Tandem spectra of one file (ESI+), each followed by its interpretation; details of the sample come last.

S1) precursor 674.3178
70.0655:100[C4H8N+] 84.0446:8[C4H6NO+] 86.0965:17[C5H12N+] 90.0550:7[C3H8NO2+] 101.0709:12[C4H9N2O+] 120.0808:11[C8H10N+] 136.0760:9[C8H10NO+] 171.0763:14[C7H11N2O3+] 183.1492:71[C10H19N2O+] 200.1030:55[C8H14N3O3+] 201.0871:37[C8H13N2O4+] 207.1133:6[C11H15N2O2+] 211.1440:26[C11H19N2O2+] 218.1136:45[C8H16N3O4+] 219.0802:21 228.1715:6[C11H22N3O2+] 235.1078:4[C12H15N2O3+] 242.1495:5[C11H20N3O3+] 244.1288:4 247.0746:16[C9H15N2O4S+] 339.2029:35[C16H27N4O4+] 344.1294:17 350.2064:4 403.2680:19 428.2510:44[C19H34N5O6+] 449.2726:5 546.3261:18 629.3630:6
Ion C28H48N7O10S+, likely [M+H]+ of C28H47N7O10S; structure open. Confidence 0.97. It comes off at 2.7 min.

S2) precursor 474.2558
72.0810:15[C4H10N+] 84.0447:2 86.0966:100[C5H12N+] 87.0556:5[C3H7N2O+] 102.0548:7[C4H8NO2+] 133.0608:54[C4H9N2O3+] 138.0914:3 156.1016:5[C8H14NO2+] 183.1129:25[C9H15N2O2+] 185.1649:4[C10H21N2O+] 201.1234:59[C9H17N2O3+] 211.1080:10[C10H15N2O3+] 213.1596:3 228.1334:2 229.1184:49[C10H17N2O4+] 246.1450:42[C10H20N3O4+] 262.1025:3 324.1925:4[C16H26N3O4+] 342.2028:4[C16H28N3O5+]
Ion C20H36N5O8+, likely [M+H]+ of C20H35N5O8; structure open. Confidence 1.00. It comes off at 0.7 min.
Chance of each structure for C20H35N5O8 [M+H]+: CC(C)CC(NC(=O)C(NC(=O)C(N)CCC(=O)O)C(C)C)C(=O)NC(CC(N)=O)C(=O)O (in silico), p=18% | CCC(C)C(NC(=O)C(NC(=O)C(N)CCC(=O)O)C(C)C)C(=O)NC(CC(N)=O)C(=O)O (in silico), p=4% | other, p=78%

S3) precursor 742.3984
70.0655:100[C4H8N+] 72.0811:29[C4H10N+] 86.0966:30[C5H12N+] 98.0602:3 102.0549:7[C4H8NO2+] 127.0867:8[C6H11N2O+] 140.1437:5[C9H18N+] 148.0607:6[C5H10NO4+] 155.0816:62[C7H11N2O2+] 169.1336:23[C9H17N2O+] 185.1651:11[C10H21N2O+] 187.0717:8[C7H11N2O4+] 197.1285:21[C10H17N2O2+] 213.1598:6[C11H21N2O2+] 215.1399:5[C10H19N2O3+] 243.1341:6[C11H19N2O4+] 247.1293:7[C10H19N2O5+] 254.1504:10[C12H20N3O3+] 256.1293:15[C11H18N3O4+] 284.1243:95[C12H18N3O5+] 300.1554:8[C13H22N3O5+] 355.1989:9 369.2132:16 383.1925:22 397.2086:24[C18H29N4O6+] 468.2818:11 496.2782:12 742.3976:6[precursor]
Ion C33H56N7O12+, likely [M+H]+ of C33H55N7O12; structure open. Confidence 0.97. It comes off at 2.6 min.
Chance of each structure for C33H55N7O12 [M+H]+: CCC(C)C(NC(=O)C(CCC(=O)O)NC(=O)CNC(=O)C1CCCN1C(=O)C(N)C(C)C)C(=O)NC(C(=O)NC(CCC(=O)O)C(=O)O)C(C)C, p=43% | CC(C)CC(NC(=O)C(CCC(=O)O)NC(=O)CNC(=O)C1CCCN1C(=O)C(N)C(C)C)C(=O)NC(C(=O)NC(CCC(=O)O)C(=O)O)C(C)C (in silico), p=3% | other, p=54%

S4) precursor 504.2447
70.0654:57[C4H8N+] 110.0713:4 130.0499:7[C5H8NO3+] 136.0757:5[C8H10NO+] 147.0764:35[C5H11N2O3+] 224.1759:3 227.1026:8[C10H15N2O4+] 233.1284:12[C13H17N2O2+] 244.1293:100[C10H18N3O4+] 252.1707:3 261.1225:4
Ion formula C24H34N5O7+; adduct and structure open. Class: Polypeptides. Confidence 1.00. It comes off at 2.4 min.

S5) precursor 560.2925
70.0655:73[C4H8N+] 72.0811:5[C4H10N+] 74.0602:3 84.0446:4[C4H6NO+] 86.0965:17[C5H12N+] 101.0712:5[C4H9N2O+] 116.0708:3 136.0760:7[C8H10NO+] 168.0660:3 169.1341:4 171.0761:2 203.1027:17[C8H15N2O4+] 217.1185:100[C9H17N2O4+] 231.0975:32[C9H15N2O5+] 231.1188:3 233.1281:5[C13H17N2O2+] 330.2028:4 344.1818:3
Ion C24H42N5O10+, likely [M+H]+ of C24H41N5O10; structure open. Confidence 0.98. It comes off at 2.3 min.
Chance of each structure for C24H41N5O10 [M+H]+: CCC(C)C(NC(=O)C(CCC(=O)O)NC(=O)C(N)C(C)O)C(=O)N1CCCC1C(=O)NC(C(=O)O)C(C)O (in silico), p=20% | other, p=80%

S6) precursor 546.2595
56.0500:21[C3H6N+] 61.0111:5[C2H5S+] 70.0655:48[C4H8N+] 72.0812:5[C4H10N+] 84.0447:7[C4H6NO+] 84.0809:6[C5H10N+] 86.0966:100[C5H12N+] 104.0529:84[C4H10NS+] 120.0808:4[C8H10N+] 129.1023:8[C6H13N2O+] 153.1023:8[C8H13N2O+] 172.1153:7[C9H18NS+] 181.0973:33[C9H13N2O2+] 189.1235:23[C8H17N2O3+] 199.1076:14[C9H15N2O3+] 201.1058:8[C9H17N2OS+] 207.1004:9 209.0922:28[C10H13N2O3+] 217.1371:60[C10H21N2OS+] 227.1028:6[C10H15N2O4+] 229.1004:8 245.1315:17[C11H21N2O2S+] 246.1240:5[C13H16N3O2+] 320.1652:9 340.1329:57[C15H22N3O4S+] 358.1425:5[C15H24N3O5S+] 425.2224:23[C20H33N4O4S+] 453.2168:6[C21H33N4O5S+ loss of C2H7NO3]
Ion C23H40N5O8S+, likely [M+H]+ of C23H39N5O8S; structure open. Class: Polypeptides. Confidence 0.98. It comes off at 2.5 min.
Chance of each structure for C23H39N5O8S [M+H]+: CSCCC(NC(=O)C1CCCN1C(=O)C(N)CCC(=O)O)C(=O)NC(CC(C)C)C(=O)NCC(=O)O (in silico), p=12% | CCC(C)C(NC(=O)C(CCSC)NC(=O)C1CCCN1C(=O)C(N)CCC(=O)O)C(=O)NCC(=O)O (in silico), p=4% | other, p=84%

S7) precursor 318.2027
60.0448:5[C2H6NO+] 70.0656:3 72.0811:20[C4H10N+] 86.0965:8[C5H12N+] 87.0553:7[C3H7N2O+] 114.0913:8[C6H12NO+] 132.1019:3 159.1129:100[C7H15N2O2+] 187.1079:23[C8H15N2O3+] 238.0389:3
Ion C14H28N3O5+, likely [M+H]+ of C14H27N3O5; structure open. Confidence 1.00. It comes off at 2.1 min.
Chance of each structure for C14H27N3O5 [M+H]+: Ser-Val-Leu, CC(C)CC(NC(=O)C(NC(=O)C(N)CO)C(C)C)C(=O)O, p=15% | Ser-Val-Ile, CCC(C)C(NC(=O)C(NC(=O)C(N)CO)C(C)C)C(=O)O, p=12% | other, p=73%

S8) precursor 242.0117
161.0471:10[C9H7NO2+•] 162.0550:100[C9H8NO2+ loss of SO3] 242.0119:18[precursor]
Ion C9H8NO5S+, likely [M+H]+ of C9H7NO5S; structure open. Confidence 0.99. It comes off at 2.0 min.
Chance of each structure for C9H7NO5S [M+H]+: (8-hydroxyquinolin-5-yl) hydrogen sulfate, O=S(=O)(O)Oc1ccc(O)c2ncccc12, p=18% | other, p=82%

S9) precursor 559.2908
56.0500:11[C3H6N+] 70.0655:80[C4H8N+] 72.0811:16[C4H10N+] 84.0445:10[C4H6NO+] 86.0965:100[C5H12N+] 90.0550:8[C3H8NO2+] 101.0710:15[C4H9N2O+] 104.0529:75[C4H10NS+] 131.1179:7[C6H15N2O+] 181.0972:13[C9H13N2O2+] 183.1493:45[C10H19N2O+] 200.1030:58[C8H14N3O3+] 201.0870:42[C8H13N2O4+] 201.1058:30[C9H17N2OS+] 211.1440:15[C11H19N2O2+] 217.0824:6 218.1137:33[C8H16N3O4+] 229.1006:23 242.1500:14[C11H20N3O3+] 294.1816:9[C15H24N3O3+] 324.1732:8 331.1976:6[C14H27N4O5+] 339.2029:12[C16H27N4O4+] 342.1848:45[C16H28N3O3S+] 359.2122:4[C16H31N4O3S+] 428.2513:11[C19H34N5O6+] 470.2437:11[C21H36N5O5S+ loss of C3H7NO2] 559.2919:25[precursor]
Ion C24H43N6O7S+, likely [M+H]+ of C24H42N6O7S; structure open. Confidence 0.98. It comes off at 2.5 min.
Chance of each structure for C24H42N6O7S [M+H]+: CCC(C)C(NC(=O)C1CCCN1C(=O)C(N)CCSC)C(=O)NC(CCC(N)=O)C(=O)NC(C)C(=O)O, p=29% | CSCCC(N)C(=O)N1CCCC1C(=O)NC(CC(C)C)C(=O)NC(CCC(N)=O)C(=O)NC(C)C(=O)O (in silico), p=5% | other, p=66%

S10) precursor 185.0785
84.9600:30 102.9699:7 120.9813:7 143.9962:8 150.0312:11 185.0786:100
No confident match or formula. It comes off at 1.2 min.

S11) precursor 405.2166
56.0500:6[C3H6N+] 61.0113:2 70.0655:6[C4H8N+] 72.0811:47[C4H10N+] 84.0807:3 86.0966:3 104.0529:32[C4H10NS+] 110.0965:9[C7H12N+] 118.0862:7[C5H12NO2+] 120.0809:2 129.1023:17[C6H13N2O+] 155.1180:100[C8H15N2O+] 157.0970:2 158.0998:3 175.1078:25[C7H15N2O3+] 189.0692:9 203.1213:96[C9H19N2OS+] 214.0903:3 231.1163:34[C10H19N2O2S+] 288.1385:6[C12H22N3O3S+] 306.1484:12[C12H24N3O4S+ loss of C5H9NO]
Ion C17H33N4O5S+, likely [M+H]+ of C17H32N4O5S; structure open. Class: Polypeptides. Confidence 0.99. It comes off at 2.4 min.
Chance of each structure for C17H32N4O5S [M+H]+: CSCCC(NC(=O)C(N)C(C)C)C(=O)NCC(=O)NC(C(=O)O)C(C)C (in silico), p=17% | other, p=83%

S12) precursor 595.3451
70.0655:72[C4H8N+] 72.0812:15[C4H10N+] 84.0446:3 84.0811:4 86.0965:11[C5H12N+] 102.0548:8[C4H8NO2+] 126.1278:9[C8H16N+] 127.0863:8[C6H11N2O+] 140.1436:6[C9H18N+] 155.0818:55[C7H11N2O2+] 169.1337:19[C9H17N2O+] 187.0712:5[C7H11N2O4+] 197.1287:20[C10H17N2O2+] 213.1594:4[C11H21N2O2+] 223.1812:4 243.1340:8[C11H19N2O4+] 254.1499:9[C12H20N3O3+] 256.1292:14[C11H18N3O4+] 284.1245:100[C12H18N3O5+] 300.1557:7[C13H22N3O5+] 355.1986:8[C16H27N4O5+] 369.2138:21[C17H29N4O5+] 383.1932:18[C17H27N4O6+] 397.2086:37[C18H29N4O6+] 468.2819:15[C22H38N5O6+] 478.2660:5[C23H36N5O6+] 496.2760:26[C23H38N5O7+ loss of C5H9NO] 567.3495:4
Ion C28H47N6O8+, likely [M+H]+ of C28H46N6O8; structure open. Class: Carboxylic acids and derivatives. Confidence 1.00. It comes off at 2.6 min.

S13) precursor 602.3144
70.0291:8[C3H4NO+] 72.0810:6[C4H10N+] 84.0445:9[C4H6NO+] 86.0965:52[C5H12N+] 87.0553:57[C3H7N2O+] 88.0394:10[C3H6NO2+] 102.0549:20[C4H8NO2+] 155.1178:6[C8H15N2O+] 157.0607:9[C6H9N2O3+] 171.0766:6[C7H11N2O3+] 181.0609:9[C8H9N2O3+] 183.1129:13[C9H15N2O2+] 185.0556:6[C7H9N2O4+] 199.0714:13[C8H11N2O4+] 200.1393:48[C9H18N3O2+] 209.0558:8[C9H9N2O4+] 216.0979:27[C8H14N3O4+] 226.0823:41[C9H12N3O4+] 227.0662:22[C9H11N2O5+] 228.1344:28[C10H18N3O3+] 243.1093:6[C9H15N4O4+] 244.0928:100[C9H14N3O5+] 323.0984:8 324.0825:6[C13H14N3O7+] 341.1090:10[C13H17N4O7+] 358.1357:46[C13H20N5O7+] 443.2253:6[C18H31N6O7+] 471.2198:17[C19H31N6O8+]
Ion C25H44N7O10+, likely [M+H]+ of C25H43N7O10; structure open. Confidence 1.00. It comes off at 2.8 min.

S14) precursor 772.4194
70.0291:6[C3H4NO+] 72.0810:100[C4H10N+] 84.0445:13[C4H6NO+] 86.0964:57[C5H12N+] 87.0553:26[C3H7N2O+] 101.0709:16[C4H9N2O+] 115.0503:8[C4H7N2O2+] 129.1021:28[C6H13N2O+] 132.0767:37[C4H10N3O2+] 132.1020:15[C6H14NO2+] 157.0972:14[C7H13N2O2+] 171.1127:21[C8H15N2O2+] 183.1131:8[C9H15N2O2+] 209.0559:13[C9H9N2O4+] 214.1184:10[C9H16N3O3+] 215.1403:7 225.1592:7[C12H21N2O2+] 226.0826:23[C9H12N3O4+] 241.0823:7[C10H13N2O5+] 243.1095:45 243.1321:7 270.1815:6[C13H24N3O3+] 271.1381:9 339.2029:10[C16H27N4O4+] 371.1946:8[C17H23N8O2+] 384.2264:7[C18H26N9O+] 468.2088:6 772.4138:6[precursor]
Ion C33H58N9O12+, likely [M+H]+ of C33H57N9O12; structure open. Confidence 0.92. It comes off at 2.9 min.

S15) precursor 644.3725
60.0561:10 70.0655:23[C4H8N+] 84.0444:25[C4H6NO+] 86.0965:100[C5H12N+] 102.0548:18[C4H8NO2+] 112.0870:10[C5H10N3+] 116.0708:11[C5H10NO2+] 156.1134:15[C7H14N3O+] 158.0924:21[C6H12N3O2+] 175.1187:62[C6H15N4O2+] 181.0610:9[C8H9N2O3+] 199.0718:16[C8H11N2O4+] 199.1803:13[C11H23N2O+] 200.1402:7[C9H18N3O2+] 209.0561:8[C9H9N2O4+] 216.0977:13[C8H14N3O4+] 226.0821:52[C9H12N3O4+] 227.0662:9[C9H11N2O5+] 244.0922:59[C9H14N3O5+] 271.1775:12[C12H23N4O3+] 288.2009:6 294.1454:15[C14H20N3O4+] 311.1707:8[C13H27O8+] 339.1645:8[C14H27O9+] 357.1791:9 445.1170:7 611.3543:6 644.3741:54[precursor]
Ion C27H50N9O9+, likely [M+H]+ of C27H49N9O9; structure open. Confidence 0.96. It comes off at 2.2 min.

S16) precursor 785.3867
56.0500:6[C3H6N+] 69.0703:6[C5H9+] 70.0655:46[C4H8N+] 84.0446:14[C4H6NO+] 84.0810:100[C5H10N+] 86.0966:59[C5H12N+] 102.0550:9[C4H8NO2+] 104.0529:19[C4H10NS+] 110.0713:16[C5H8N3+] 129.1024:51[C6H13N2O+] 148.0603:8[C5H10NO4+] 153.1023:69[C8H13N2O+] 181.0974:8 189.1231:16[C8H17N2O3+] 195.1128:9 201.1057:93 205.0979:8 209.0919:7[C10H13N2O3+] 217.1365:20[C10H21N2OS+] 222.1242:19[C11H16N3O2+] 229.1008:92 240.1341:19[C11H18N3O3+] 245.1323:7 340.1330:12 342.1852:14 351.1672:11 369.1772:9[C16H25N4O6+] 417.2166:28
Ion C34H57N8O11S+, likely [M+H]+ of C34H56N8O11S; structure open. Confidence 0.93. It comes off at 2.7 min.

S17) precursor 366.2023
60.0448:11[C2H6NO+] 70.0655:6[C4H8N+] 86.0966:100[C5H12N+] 110.0713:4 120.0807:28[C8H10N+] 125.1073:6[C7H13N2+] 128.1069:2 136.0760:3 155.1179:6[C8H15N2O+] 166.0863:46[C9H12NO2+] 173.1285:33[C8H17N2O2+] 183.1136:3 201.1234:33[C9H17N2O3+] 207.1133:7[C11H15N2O2+] 235.1081:4 253.1185:35[C12H17N2O4+]
Ion C18H28N3O5+, likely [M+H]+ of C18H27N3O5; structure open. Confidence 0.97. It comes off at 2.9 min.
Chance of each structure for C18H27N3O5 [M+H]+: Ile-Ser-Phe, CCC(C)C(N)C(=O)NC(CO)C(=O)NC(Cc1ccccc1)C(=O)O, p=50% | Leu-Ser-Phe, CC(C)CC(N)C(=O)NC(CO)C(=O)NC(Cc1ccccc1)C(=O)O, p=12% | other, p=38%

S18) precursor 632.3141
70.0655:5[C4H8N+] 72.0811:8[C4H10N+] 84.0445:50[C4H6NO+] 86.0965:80[C5H12N+] 102.0550:100[C4H8NO2+] 110.0713:3 129.0658:10[C5H9N2O2+] 130.0499:12[C5H8NO3+] 132.1019:57[C6H14NO2+] 141.0656:7[C6H9N2O2+] 148.0609:7[C5H10NO4+] 170.1172:5[C9H16NO2+] 195.0764:10[C9H11N2O3+] 197.1285:79[C10H17N2O2+] 213.0872:7[C9H13N2O4+] 215.1393:80[C10H19N2O3+] 225.1236:36[C11H17N2O3+] 231.0976:12[C9H15N2O5+] 241.0819:39[C10H13N2O5+] 243.1341:70[C11H19N2O4+] 259.0925:37[C10H15N2O6+] 261.1446:6[C11H21N2O5+] 326.1707:7[C15H24N3O5+] 354.1661:26[C16H24N3O6+] 372.1763:21[C16H26N3O7+] 390.1872:6[C16H28N3O8+] 483.2100:3 501.2197:3
Ion C27H46N5O12+, likely [M+H]+ of C27H45N5O12; structure open. Confidence 0.98. It comes off at 2.8 min.

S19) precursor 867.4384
70.0654:62[C4H8N+] 72.0807:6[C4H10N+] 84.0809:72[C5H10N+] 86.0967:24[C5H12N+] 91.8679:8 110.0713:91[C5H8N3+] 129.1022:100[C6H13N2O+] 153.1022:14[C8H13N2O+] 176.1185:11[C10H14N3+] 201.1051:35 202.1100:6 207.1499:14[C12H19N2O+] 209.0902:6 221.1420:8 222.1245:8[C11H16N3O2+] 226.1196:10[C10H16N3O3+] 229.1008:30 230.1039:10 235.1190:25[C11H15N4O2+] 240.1339:7[C11H18N3O3+] 241.1369:7 251.1491:6[C11H23O6+] 263.1393:21[C14H19N2O3+] 339.2014:6 364.1773:13[C20H22N5O2+] 382.1898:8 450.2366:11[C22H28N9O2+] 605.3035:6
Ion C41H59N10O11+, likely [M+H]+ of C41H58N10O11; structure open. Confidence 0.92. It comes off at 2.8 min.

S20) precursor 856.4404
70.0655:65[C4H8N+] 72.0811:22[C4H10N+] 86.0965:16[C5H12N+] 102.0550:8[C4H8NO2+] 127.0866:16[C6H11N2O+] 141.1022:5[C7H13N2O+] 148.0603:4[C5H10NO4+] 155.0815:76[C7H11N2O2+] 169.0968:6[C8H13N2O2+] 185.1649:8[C10H21N2O+] 186.1237:23[C8H16N3O2+] 187.0716:7[C7H11N2O4+] 197.1285:9[C10H17N2O2+] 213.1597:4 214.1188:5[C9H16N3O3+] 215.1393:5[C10H19N2O3+] 243.1341:6[C11H19N2O4+] 247.1289:4[C10H19N2O5+] 254.1506:2 256.1292:17[C11H18N3O4+] 284.1242:100[C12H18N3O5+] 300.1555:6[C13H22N3O5+] 369.2136:15[C17H29N4O5+] 397.2082:25 468.2823:2 496.2770:5 643.3307:7[C28H47N6O11+]
Ion C37H62N9O14+, likely [M+H]+ of C37H61N9O14; structure open. Confidence 0.98. It comes off at 2.8 min.

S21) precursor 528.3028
70.0654:100[C4H8N+] 73.8865:3 74.0603:4 86.0967:13[C5H12N+] 171.1132:12[C8H15N2O2+] 183.1493:79[C10H19N2O+] 199.1074:19[C9H15N2O3+] 211.1441:48[C11H19N2O2+] 215.1389:11[C10H19N2O3+] 217.1185:80[C9H17N2O4+] 257.1133:7[C11H17N2O5+] 268.1670:5 312.1921:42[C15H26N3O4+] 318.1670:26[C13H24N3O6+] 413.2407:4[C19H33N4O6+] 528.3038:9[precursor]
Ion C24H42N5O8+, likely [M+H]+ of C24H41N5O8; structure open. Confidence 0.97. It comes off at 1.4 min.

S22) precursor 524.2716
60.0449:7[C2H6NO+] 70.0655:100[C4H8N+] 84.0446:3 86.0966:6[C5H12N+] 92.0360:2 98.0606:4 112.0757:3 116.0710:3 126.0549:6[C6H8NO2+] 157.0973:70[C7H13N2O2+] 168.0771:8[C7H10N3O2+] 185.0923:44[C8H13N2O3+] 195.1129:12[C10H15N2O2+] 197.1294:3 199.1076:14[C9H15N2O3+] 227.1030:26[C10H15N2O4+] 244.1308:3 264.1345:10[C13H18N3O3+] 282.1457:9[C13H20N3O4+] 324.1551:13[C15H22N3O5+] 340.1891:6 381.1728:3 383.1940:3 409.2472:4 411.1874:25[C18H27N4O7+] 496.2749:6 506.2591:4 524.2726:10[precursor]
Ion C24H38N5O8+, likely [M+H]+ of C24H37N5O8; structure open. Confidence 0.99. It comes off at 1.8 min.

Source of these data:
Species named by the depositors: Bacteria
MS platform: Q Exactive
This injection: strain: JB232; treatment: iron added
Title: Cheese culture extracts 20190516
